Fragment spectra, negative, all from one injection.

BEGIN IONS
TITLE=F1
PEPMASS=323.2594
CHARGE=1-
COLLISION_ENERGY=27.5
61.0721 2
81.1159 2
83.0505 5 C5H7O-
85.0659 11 C5H9O-
141.1748 2
209.2665 2
276.3170 2
279.2386 5
279.2695 100 C19H35O- loss of CO2
280.2733 8
305.2495 7 C20H33O2- loss of H2O
323.2591 32 C20H35O3- (precursor)
END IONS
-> C20H35O3-; most likely C20H36O3 as [M-H]-. No structure assigned.

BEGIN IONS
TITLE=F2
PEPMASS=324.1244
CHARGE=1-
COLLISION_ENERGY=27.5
131.0502 5 C9H7O- loss of C10H11NO3
142.0663 10 C10H8N- loss of C9H10O4
170.0611 4 C11H8NO- loss of C8H10O3
186.0560 15 C11H8NO2- loss of C8H10O2
198.0562 100 C12H8NO2- loss of C7H10O2
199.0595 5
210.0559 8 C13H8NO2- loss of C6H10O2
214.0510 7 C12H8NO3- loss of C7H10O
216.0660 12 C12H10NO3- loss of C7H8O
266.1187 5 C17H16NO2- loss of C2H2O2
276.1033 12 C18H14NO2- loss of CH4O2
294.1137 27 C18H16NO3- loss of CH2O
296.1287 4
324.1240 43 C19H18NO4- (precursor)
END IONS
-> C19H18NO4-; most likely C19H19NO4 as [M-H]-. No structure assigned.

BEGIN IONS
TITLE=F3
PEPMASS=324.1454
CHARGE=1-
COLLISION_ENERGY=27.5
58.0298 14 C2H4NO-
84.0456 2
86.0612 21 C4H8NO-
100.0769 19 C5H10NO-
114.0562 4 C5H8NO2-
128.0719 26 C6H10NO2- loss of C10H12O4
132.0668 72 C5H10NO3- loss of C11H12O3
149.0610 14 C9H9O2- loss of C7H13NO4
174.0772 21 C7H12NO4- loss of C9H10O2
306.1341 3
324.1454 100 C16H22NO6- (precursor)
END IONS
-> C16H22NO6-; most likely C16H23NO6 as [M-H]-. No structure assigned.

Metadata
Study organism: Callistemon rigidus
Acquired on: Q Exactive
Dataset: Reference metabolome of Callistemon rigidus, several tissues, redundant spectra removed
